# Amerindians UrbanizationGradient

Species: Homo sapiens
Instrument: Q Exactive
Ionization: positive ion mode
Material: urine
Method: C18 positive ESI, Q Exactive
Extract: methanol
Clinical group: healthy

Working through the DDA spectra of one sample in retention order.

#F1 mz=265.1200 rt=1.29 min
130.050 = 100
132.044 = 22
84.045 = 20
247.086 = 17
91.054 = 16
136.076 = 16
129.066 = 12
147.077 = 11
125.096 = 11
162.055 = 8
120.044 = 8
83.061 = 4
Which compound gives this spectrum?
Tentative composition C13H17N2O4+.
Assigned peaks: 83.061 = C4H7N2+ (C9H10O4 lost); 84.045 = C4H6NO+ (C9H11NO3 lost); 91.054 = C7H7+ (C6H10N2O4 lost); 120.044 = C7H6NO+ (C6H11NO3 lost); 125.096 = C8H13O+ (C5H4N2O3 lost); 129.066 = C5H9N2O2+ (C8H8O2 lost); 130.050 = C5H8NO3+ (C8H9NO lost); 132.044 = C8H6NO+ (C5H11NO3 lost); 136.076 = C8H10NO+ (C5H7NO3 lost); 147.077 = C5H11N2O3+ (C8H6O lost); 162.055 = C9H8NO2+ (C4H9NO2 lost)

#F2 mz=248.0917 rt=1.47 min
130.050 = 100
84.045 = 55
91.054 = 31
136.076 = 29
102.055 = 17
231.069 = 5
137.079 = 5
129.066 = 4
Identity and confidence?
Ion formula C13H14NO4+; adduct and structure open.
Assigned peaks: 84.045 = C4H6NO+ (C9H8O3 lost); 91.054 = C7H7+ (C6H7NO4 lost); 102.055 = C4H8NO2+ (C9H6O2 lost); 130.050 = C5H8NO3+ (C8H6O lost); 136.076 = C8H10NO+ (C5H4O3 lost)

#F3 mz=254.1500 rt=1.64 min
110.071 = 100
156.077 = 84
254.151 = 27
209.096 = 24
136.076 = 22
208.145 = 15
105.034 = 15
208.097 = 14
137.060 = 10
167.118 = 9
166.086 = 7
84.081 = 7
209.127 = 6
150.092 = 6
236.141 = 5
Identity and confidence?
C12H20N3O3+; most likely C12H19N3O3 as [M+H]+. No structure assigned. Likely class: Carboxylic acids and derivatives.
Candidates for C12H19N3O3 [M+H]+, with the chance of each: 2-(hexanoylamino)-3-(1H-imidazol-5-yl)propanoic acid, CCCCCC(=O)NC(Cc1cnc[nH]1)C(=O)O 30%; CC(C)CCC(=O)NC(Cc1cnc[nH]1)C(=O)O (in silico) 3%; something else 67%
Assigned peaks: 84.081 = C5H10N+ (C7H10N2O3 lost); 105.034 = C7H5O+ (C5H15N3O2 lost); 110.071 = C5H8N3+ (C7H12O3 lost); 136.076 = C8H10NO+ (C4H10N2O2 lost); 137.060 = C8H9O2+ (C4H11N3O lost); 150.092 = C9H12NO+ (C3H8N2O2 lost); 156.077 = C6H10N3O2+ (C6H10O lost); 166.086 = C9H12NO2+ (C3H8N2O lost); 167.118 = C9H15N2O+ (C3H5NO2 lost); 208.097 = C11H14NO3+ (CH6N2 lost); 208.145 = C11H18N3O+ (CH2O2 lost); 254.151 = C12H20N3O3+ precursor

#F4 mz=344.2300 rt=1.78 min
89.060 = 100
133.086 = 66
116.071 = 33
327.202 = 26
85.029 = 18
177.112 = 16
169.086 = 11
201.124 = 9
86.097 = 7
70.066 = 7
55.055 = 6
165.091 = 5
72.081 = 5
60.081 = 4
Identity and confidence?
Ion formula C14H34NO8+; adduct and structure open. Likely class: Organooxygen compounds.
Assigned peaks: 55.055 = C4H7+; 85.029 = C4H5O2+; 89.060 = C4H9O2+; 133.086 = C6H13O3+; 165.091 = C10H13O2+ (C4H21NO6 lost); 169.086 = C9H13O3+ (C5H21NO5 lost); 177.112 = C8H17O4+ (C6H17NO4 lost); 327.202 = C14H31O8+ (NH3 lost)

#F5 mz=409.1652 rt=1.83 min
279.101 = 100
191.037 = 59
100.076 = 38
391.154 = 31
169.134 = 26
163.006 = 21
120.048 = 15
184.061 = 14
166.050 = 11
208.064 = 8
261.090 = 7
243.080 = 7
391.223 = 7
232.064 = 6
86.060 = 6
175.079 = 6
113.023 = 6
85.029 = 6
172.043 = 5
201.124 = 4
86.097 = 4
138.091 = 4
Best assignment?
C16H29N2O8S+; most likely C16H28N2O8S as [M+H]+. No structure assigned.
Assigned peaks: 85.029 = C4H5O2+; 86.060 = C4H8NO+; 86.097 = C5H12N+; 100.076 = C5H10NO+; 113.023 = C5H5O3+; 120.048 = C4H10NOS+; 138.091 = C8H12NO+; 163.006 = C5H7O4S+; 166.050 = C8H8NO3+; 169.134 = C9H17N2O+; 172.043 = C7H10NO2S+; 175.079 = C8H15O2S+; 184.061 = C8H10NO4+; 191.037 = C7H11O4S+; 201.124 = C9H17N2O3+; 208.064 = C7H14NO4S+; 232.064 = C9H14NO4S+ (C7H15NO4 lost); 243.080 = C10H15N2O3S+ (C6H14O5 lost); 261.090 = C10H17N2O4S+ (C6H12O4 lost); 279.101 = C10H19N2O5S+ (C6H10O3 lost); 391.154 = C16H27N2O7S+ (H2O lost)

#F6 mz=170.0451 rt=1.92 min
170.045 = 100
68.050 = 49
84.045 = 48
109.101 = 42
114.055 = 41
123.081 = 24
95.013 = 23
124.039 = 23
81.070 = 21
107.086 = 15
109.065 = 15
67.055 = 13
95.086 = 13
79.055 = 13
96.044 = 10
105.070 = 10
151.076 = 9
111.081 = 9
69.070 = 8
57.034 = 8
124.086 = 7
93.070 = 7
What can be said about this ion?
Ion formula C7H8NO4+; adduct and structure open.
Assigned peaks: 57.034 = C3H5O+ (C4H3NO3 lost); 67.055 = C5H7+ (C2HNO4 lost); 68.050 = C4H6N+ (C3H2O4 lost); 79.055 = C6H7+ (CHNO4 lost); 84.045 = C4H6NO+ (C3H2O3 lost); 95.013 = C5H3O2+ (C2H5NO2 lost); 96.044 = C5H6NO+ (C2H2O3 lost); 114.055 = C5H8NO2+ (C2O2 lost); 124.039 = C6H6NO2+ (CH2O2 lost); 170.045 = C7H8NO4+ precursor

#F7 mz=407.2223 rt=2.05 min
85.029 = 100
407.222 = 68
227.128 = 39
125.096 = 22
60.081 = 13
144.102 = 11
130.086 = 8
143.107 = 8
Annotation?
C18H35N2O6S+; most likely C18H34N2O6S as [M+H]+. No structure assigned.
Candidates for C18H34N2O6S [M+H]+, with the chance of each: CCCCCC(CC(=O)OC(CC(=O)[O-])C[N+](C)(C)C)SCC(N)C(=O)O (in silico) 19%; something else 81%
Assigned peaks: 60.081 = C3H10N+; 85.029 = C4H5O2+; 125.096 = C8H13O+; 130.086 = C6H12NO2+; 143.107 = C8H15O2+; 144.102 = C7H14NO2+; 227.128 = C12H19O4+ (C6H16N2O2S lost); 407.222 = C18H35N2O6S+ precursor

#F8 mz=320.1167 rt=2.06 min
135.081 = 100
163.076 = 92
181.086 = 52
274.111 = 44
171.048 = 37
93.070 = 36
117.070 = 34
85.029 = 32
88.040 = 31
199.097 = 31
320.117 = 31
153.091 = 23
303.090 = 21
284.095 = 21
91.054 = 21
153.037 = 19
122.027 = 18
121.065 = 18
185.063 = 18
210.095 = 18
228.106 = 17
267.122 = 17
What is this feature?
C13H22NO6S+; most likely C13H21NO6S as [M+H]+. No structure assigned.
Assigned peaks: 85.029 = C4H5O2+; 88.040 = C3H6NO2+; 91.054 = C7H7+; 93.070 = C7H9+; 117.070 = C9H9+; 121.065 = C8H9O+ (C5H13NO5S lost); 122.027 = C3H8NO2S+ (C10H14O4 lost); 135.081 = C9H11O+ (C4H11NO5S lost); 153.037 = C8H9OS+ (C5H13NO5 lost); 153.091 = C9H13O2+ (C4H9NO4S lost); 163.076 = C10H11O2+ (C3H11NO4S lost); 171.048 = C8H11O2S+ (C5H11NO4 lost); 181.086 = C10H13O3+ (C3H9NO3S lost); 185.063 = C9H13O2S+ (C4H9NO4 lost); 199.097 = C10H15O4+ (C3H7NO2S lost); 210.095 = C11H16NOS+ (C2H6O5 lost); 228.106 = C11H18NO2S+ (C2H4O4 lost); 274.111 = C12H20NO4S+ (CH2O2 lost); 284.095 = C13H18NO4S+ (2 H2O lost); 303.090 = C13H19O6S+ (NH3 lost); 320.117 = C13H22NO6S+ precursor

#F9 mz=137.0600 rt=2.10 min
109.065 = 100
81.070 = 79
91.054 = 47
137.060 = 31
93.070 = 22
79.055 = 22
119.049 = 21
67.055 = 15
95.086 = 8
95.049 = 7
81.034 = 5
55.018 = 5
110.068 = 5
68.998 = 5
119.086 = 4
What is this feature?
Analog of 4-Methylcatechol (Cc1ccc(O)c(O)c1); mass difference +12.0000, +C. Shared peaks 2, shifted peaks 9. Formula C8H8O2, [M+H]+. The link is tentative.
Assigned peaks: 55.018 = C3H3O+ (C5H6O lost); 67.055 = C5H7+ (C3H2O2 lost); 68.998 = C3HO2+ (C5H8 lost); 79.055 = C6H7+ (C2H2O2 lost); 81.034 = C5H5O+ (C3H4O lost); 81.070 = C6H9+ (C2O2 lost); 91.054 = C7H7+ (CH2O2 lost); 93.070 = C7H9+ (CO2 lost); 95.049 = C6H7O+ (C2H2O lost); 109.065 = C7H9O+ (CO lost); 119.049 = C8H7O+ (H2O lost); 137.060 = C8H9O2+ precursor

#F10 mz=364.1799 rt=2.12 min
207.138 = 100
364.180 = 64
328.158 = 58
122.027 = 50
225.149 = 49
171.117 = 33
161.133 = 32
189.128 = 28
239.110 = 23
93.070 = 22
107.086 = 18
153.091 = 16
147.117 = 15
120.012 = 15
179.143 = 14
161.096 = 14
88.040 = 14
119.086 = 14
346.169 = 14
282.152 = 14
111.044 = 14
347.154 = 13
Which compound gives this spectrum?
C16H30NO6S+; most likely C16H29NO6S as [M+H]+. No structure assigned.
Assigned peaks: 88.040 = C3H6NO2+; 93.070 = C7H9+; 107.086 = C8H11+; 111.044 = C6H7O2+; 119.086 = C9H11+; 120.012 = C3H6NO2S+; 122.027 = C3H8NO2S+; 147.117 = C11H15+; 153.091 = C9H13O2+; 161.096 = C11H13O+; 161.133 = C12H17+; 171.117 = C13H15+ (C3H15NO6S lost); 179.143 = C12H19O+ (C4H11NO5S lost); 189.128 = C13H17O+ (C3H13NO5S lost); 207.138 = C13H19O2+ (C3H11NO4S lost); 225.149 = C13H21O3+ (C3H9NO3S lost); 239.110 = C13H19O2S+ (C3H11NO4 lost); 282.152 = C15H24NO2S+ (CH6O4 lost); 328.158 = C16H26NO4S+ (2 H2O lost); 346.169 = C16H28NO5S+ (H2O lost); 347.154 = C16H27O6S+ (NH3 lost); 364.180 = C16H30NO6S+ precursor

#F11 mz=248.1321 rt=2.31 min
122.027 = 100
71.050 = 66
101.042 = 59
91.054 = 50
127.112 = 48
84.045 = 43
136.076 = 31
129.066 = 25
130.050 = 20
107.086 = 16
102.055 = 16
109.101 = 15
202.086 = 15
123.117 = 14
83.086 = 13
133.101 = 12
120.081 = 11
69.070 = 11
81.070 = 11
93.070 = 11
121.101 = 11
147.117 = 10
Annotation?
C11H22NO3S+; most likely C11H21NO3S as [M+H]+. No structure assigned.
Assigned peaks: 69.070 = C5H9+ (C6H13NO3S lost); 71.050 = C4H7O+ (C7H15NO2S lost); 81.070 = C6H9+ (C5H13NO3S lost); 83.086 = C6H11+ (C5H11NO3S lost); 84.045 = C4H6NO+ (C7H16O2S lost); 91.054 = C7H7+ (C4H15NO3S lost); 93.070 = C7H9+ (C4H13NO3S lost); 101.042 = C5H9S+ (C6H13NO3 lost); 102.055 = C4H8NO2+ (C7H14OS lost); 107.086 = C8H11+ (C3H11NO3S lost); 109.101 = C8H13+ (C3H9NO3S lost); 120.081 = C8H10N+ (C3H12O3S lost); 121.101 = C9H13+ (C2H9NO3S lost); 122.027 = C3H8NO2S+ (C8H14O lost); 123.117 = C9H15+ (C2H7NO3S lost); 127.112 = C8H15O+ (C3H7NO2S lost); 130.050 = C5H8NO3+ (C6H14S lost); 133.101 = C10H13+ (CH9NO3S lost); 136.076 = C8H10NO+ (C3H12O2S lost); 147.117 = C11H15+ (H7NO3S lost)

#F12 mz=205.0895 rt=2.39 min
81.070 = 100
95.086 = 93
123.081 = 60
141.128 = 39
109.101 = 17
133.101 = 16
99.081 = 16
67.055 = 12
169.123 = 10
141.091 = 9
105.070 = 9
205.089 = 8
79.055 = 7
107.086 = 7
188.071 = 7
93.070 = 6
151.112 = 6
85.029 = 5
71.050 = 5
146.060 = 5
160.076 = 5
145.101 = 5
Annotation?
Tentative composition C9H17O3S+.
Assigned peaks: 67.055 = C5H7+ (C4H10O3S lost); 71.050 = C4H7O+ (C5H10O2S lost); 79.055 = C6H7+ (C3H10O3S lost); 81.070 = C6H9+ (C3H8O3S lost); 85.029 = C4H5O2+ (C5H12OS lost); 93.070 = C7H9+ (C2H8O3S lost); 95.086 = C7H11+ (C2H6O3S lost); 99.081 = C6H11O+ (C3H6O2S lost); 105.070 = C8H9+ (CH8O3S lost); 107.086 = C8H11+ (CH6O3S lost); 109.101 = C8H13+ (CH4O3S lost); 123.081 = C8H11O+ (CH6O2S lost); 141.091 = C8H13O2+ (CH4OS lost); 141.128 = C9H17O+ (O2S lost); 205.089 = C9H17O3S+ precursor

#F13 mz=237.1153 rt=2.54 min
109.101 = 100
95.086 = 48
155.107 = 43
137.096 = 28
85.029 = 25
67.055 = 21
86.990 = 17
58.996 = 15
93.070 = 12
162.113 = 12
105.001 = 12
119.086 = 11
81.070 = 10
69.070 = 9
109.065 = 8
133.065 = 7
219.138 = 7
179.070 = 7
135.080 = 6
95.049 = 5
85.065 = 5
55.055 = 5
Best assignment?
C10H21O4S+; most likely C10H20O4S as [M+H]+. No structure assigned.
Candidates for C10H20O4S [M+H]+, with the chance of each: C[S+]([O-])CCCCCCC(O)CC(=O)O (in silico) 7%; C[S+]([O-])CCCCCC(O)CCC(=O)O (in silico) 4%; something else 89%
Assigned peaks: 55.055 = C4H7+ (C6H14O4S lost); 58.996 = C2H3S+ (C8H18O4 lost); 67.055 = C5H7+ (C5H14O4S lost); 69.070 = C5H9+ (C5H12O4S lost); 81.070 = C6H9+ (C4H12O4S lost); 85.029 = C4H5O2+ (C6H16O2S lost); 85.065 = C5H9O+ (C5H12O3S lost); 86.990 = C3H3OS+ (C7H18O3 lost); 93.070 = C7H9+ (C3H12O4S lost); 95.049 = C6H7O+ (C4H14O3S lost); 95.086 = C7H11+ (C3H10O4S lost); 105.001 = C3H5O2S+ (C7H16O2 lost); 109.065 = C7H9O+ (C3H12O3S lost); 109.101 = C8H13+ (C2H8O4S lost); 119.086 = C9H11+ (CH10O4S lost); 133.065 = C9H9O+ (CH12O3S lost); 135.080 = C9H11O+ (CH10O3S lost); 137.096 = C9H13O+ (CH8O3S lost); 155.107 = C9H15O2+ (CH6O2S lost)

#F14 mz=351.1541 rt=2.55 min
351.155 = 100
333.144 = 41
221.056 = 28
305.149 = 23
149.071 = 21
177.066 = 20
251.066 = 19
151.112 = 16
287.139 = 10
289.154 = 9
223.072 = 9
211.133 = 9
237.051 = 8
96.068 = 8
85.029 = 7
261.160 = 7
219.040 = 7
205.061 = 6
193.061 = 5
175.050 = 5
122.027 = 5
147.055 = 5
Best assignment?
Ion formula C17H23N2O6+; adduct and structure open.
Assigned peaks: 85.029 = C4H5O2+; 147.055 = C8H7N2O+; 149.071 = C8H9N2O+; 151.112 = C10H15O+; 175.050 = C9H7N2O2+ (C8H16O4 lost); 177.066 = C9H9N2O2+ (C8H14O4 lost); 193.061 = C9H9N2O3+ (C8H14O3 lost); 205.061 = C10H9N2O3+ (C7H14O3 lost); 211.133 = C12H19O3+ (C5H4N2O3 lost); 219.040 = C10H7N2O4+ (C7H16O2 lost); 221.056 = C10H9N2O4+ (C7H14O2 lost); 223.072 = C10H11N2O4+ (C7H12O2 lost); 237.051 = C10H9N2O5+ (C7H14O lost); 251.066 = C11H11N2O5+ (C6H12O lost); 261.160 = C15H21N2O2+ (C2H2O4 lost); 287.139 = C16H19N2O3+ (CH2O2 + H2O lost); 289.154 = C16H21N2O3+ (CH2O3 lost); 305.149 = C16H21N2O4+ (CH2O2 lost); 333.144 = C17H21N2O5+ (H2O lost); 351.155 = C17H23N2O6+ precursor

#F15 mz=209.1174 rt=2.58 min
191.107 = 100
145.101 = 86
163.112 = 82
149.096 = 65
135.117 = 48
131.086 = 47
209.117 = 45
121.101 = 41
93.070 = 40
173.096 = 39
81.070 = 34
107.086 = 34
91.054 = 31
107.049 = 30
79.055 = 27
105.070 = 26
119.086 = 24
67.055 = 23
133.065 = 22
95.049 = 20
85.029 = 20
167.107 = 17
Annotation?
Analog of 8-[3-oxo-2-[(E)-pent-2-enyl]cyclopenten-1-yl]octanoic acid (CCC=CCC1=C(CCCCCCCC(=O)O)CCC1=O); mass difference -84.0939, -C6H12. (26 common, 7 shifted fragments) Likely C12H16O3, observed as [M+H]+. The scaffold is a hypothesis.
Assigned peaks: 79.055 = C6H7+ (C6H10O3 lost); 81.070 = C6H9+ (C6H8O3 lost); 91.054 = C7H7+ (C5H10O3 lost); 93.070 = C7H9+ (C5H8O3 lost); 95.049 = C6H7O+ (C6H10O2 lost); 105.070 = C8H9+ (C4H8O3 lost); 107.049 = C7H7O+ (C5H10O2 lost); 107.086 = C8H11+ (C4H6O3 lost); 119.086 = C9H11+ (C3H6O3 lost); 121.101 = C9H13+ (C3H4O3 lost); 131.086 = C10H11+ (C2H6O3 lost); 133.065 = C9H9O+ (C3H8O2 lost); 135.117 = C10H15+ (C2H2O3 lost); 145.101 = C11H13+ (CH2O2 + H2O lost); 149.096 = C10H13O+ (C2H4O2 lost); 163.112 = C11H15O+ (CH2O2 lost); 173.096 = C12H13O+ (2 H2O lost); 191.107 = C12H15O2+ (H2O lost); 209.117 = C12H17O3+ precursor

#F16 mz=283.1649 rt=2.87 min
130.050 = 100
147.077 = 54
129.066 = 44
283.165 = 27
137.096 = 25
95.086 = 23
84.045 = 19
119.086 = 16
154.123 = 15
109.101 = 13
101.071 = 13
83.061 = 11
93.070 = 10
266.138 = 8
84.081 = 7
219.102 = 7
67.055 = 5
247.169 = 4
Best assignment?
Ion formula C14H23N2O4+; adduct and structure open.
Assigned peaks: 67.055 = C5H7+; 83.061 = C4H7N2+; 84.045 = C4H6NO+ (C10H17NO3 lost); 84.081 = C5H10N+ (C9H13NO4 lost); 93.070 = C7H9+ (C7H14N2O4 lost); 95.086 = C7H11+ (C7H12N2O4 lost); 101.071 = C4H9N2O+ (C10H14O3 lost); 109.101 = C8H13+ (C6H10N2O4 lost); 119.086 = C9H11+ (C5H12N2O4 lost); 129.066 = C5H9N2O2+ (C9H14O2 lost); 130.050 = C5H8NO3+ (C9H15NO lost); 137.096 = C9H13O+ (C5H10N2O3 lost); 147.077 = C5H11N2O3+ (C9H12O lost); 154.123 = C9H16NO+ (C5H7NO3 lost); 219.102 = C13H15O3+ (CH8N2O lost); 266.138 = C14H20NO4+ (NH3 lost); 283.165 = C14H23N2O4+ precursor

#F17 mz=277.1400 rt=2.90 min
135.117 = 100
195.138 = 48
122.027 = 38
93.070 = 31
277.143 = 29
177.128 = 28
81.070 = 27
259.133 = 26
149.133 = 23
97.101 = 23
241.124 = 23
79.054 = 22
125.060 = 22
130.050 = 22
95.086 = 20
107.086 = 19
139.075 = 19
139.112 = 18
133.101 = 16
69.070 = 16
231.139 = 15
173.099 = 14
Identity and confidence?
Ion formula C14H22NaO4+; adduct and structure open. Another ion of the same compound would help confirm this.
Assigned peaks: 69.070 = C5H9+; 79.054 = C6H7+ (C8H15NaO4 lost); 81.070 = C6H9+ (C8H13NaO4 lost); 93.070 = C7H9+ (C7H13NaO4 lost); 95.086 = C7H11+ (C7H11NaO4 lost); 97.101 = C7H13+ (C7H9NaO4 lost); 107.086 = C8H11+ (C6H11NaO4 lost); 125.060 = C7H9O2+ (C7H13NaO2 lost); 133.101 = C10H13+ (C4H9NaO4 lost); 135.117 = C10H15+ (C4H7NaO4 lost); 139.075 = C8H11O2+ (C6H11NaO2 lost); 139.112 = C9H15O+ (C5H7NaO3 lost); 149.133 = C11H17+ (C3H5NaO4 lost); 177.128 = C12H17O+ (C2H5NaO3 lost); 195.138 = C12H19O2+ (C2H3NaO2 lost); 277.143 = C14H22NaO4+ precursor

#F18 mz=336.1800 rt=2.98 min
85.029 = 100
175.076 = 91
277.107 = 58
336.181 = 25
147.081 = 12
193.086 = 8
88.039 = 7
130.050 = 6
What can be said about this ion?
Ion formula C18H26NO5+; adduct and structure open.
Assigned peaks: 85.029 = C4H5O2+; 88.039 = C3H6NO2+; 130.050 = C5H8NO3+; 147.081 = C10H11O+ (C8H15NO4 lost); 175.076 = C11H11O2+ (C7H15NO3 lost); 193.086 = C11H13O3+ (C7H13NO2 lost); 277.107 = C15H17O5+ (C3H9N lost); 336.181 = C18H26NO5+ precursor

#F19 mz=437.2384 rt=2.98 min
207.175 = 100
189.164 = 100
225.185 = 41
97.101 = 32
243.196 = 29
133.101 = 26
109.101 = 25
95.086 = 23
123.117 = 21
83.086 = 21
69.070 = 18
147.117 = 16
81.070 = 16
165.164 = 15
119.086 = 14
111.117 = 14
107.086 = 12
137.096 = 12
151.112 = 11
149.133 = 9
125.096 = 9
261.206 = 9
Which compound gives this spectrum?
C20H37O10+; most likely C20H36O10 as [M+H]+. No structure assigned.
Assigned peaks: 69.070 = C5H9+; 81.070 = C6H9+; 83.086 = C6H11+; 95.086 = C7H11+; 97.101 = C7H13+; 107.086 = C8H11+; 109.101 = C8H13+; 111.117 = C8H15+; 119.086 = C9H11+; 123.117 = C9H15+; 125.096 = C8H13O+; 133.101 = C10H13+; 137.096 = C9H13O+; 147.117 = C11H15+; 149.133 = C11H17+; 151.112 = C10H15O+; 165.164 = C12H21+; 189.164 = C14H21+; 207.175 = C14H23O+; 225.185 = C14H25O2+; 243.196 = C14H27O3+ (C6H10O7 lost); 261.206 = C14H29O4+ (C6H8O6 lost)

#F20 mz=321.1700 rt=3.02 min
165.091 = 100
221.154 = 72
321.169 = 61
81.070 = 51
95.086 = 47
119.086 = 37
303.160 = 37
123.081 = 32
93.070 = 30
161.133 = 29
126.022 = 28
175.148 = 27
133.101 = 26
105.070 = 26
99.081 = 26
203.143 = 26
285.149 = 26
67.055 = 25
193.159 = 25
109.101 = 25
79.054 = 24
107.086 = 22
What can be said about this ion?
Tentative composition C18H25O5+.
Assigned peaks: 67.055 = C5H7+; 79.054 = C6H7+; 81.070 = C6H9+; 93.070 = C7H9+; 95.086 = C7H11+; 99.081 = C6H11O+; 105.070 = C8H9+; 107.086 = C8H11+; 109.101 = C8H13+; 119.086 = C9H11+; 123.081 = C8H11O+ (C10H14O4 lost); 133.101 = C10H13+ (C8H12O5 lost); 161.133 = C12H17+ (C6H8O5 lost); 165.091 = C10H13O2+ (C8H12O3 lost); 175.148 = C13H19+ (C5H6O5 lost); 193.159 = C13H21O+ (C5H4O4 lost); 203.143 = C14H19O+ (C4H6O4 lost); 221.154 = C14H21O2+ (C4H4O3 lost); 285.149 = C18H21O3+ (2 H2O lost); 303.160 = C18H23O4+ (H2O lost); 321.169 = C18H25O5+ precursor
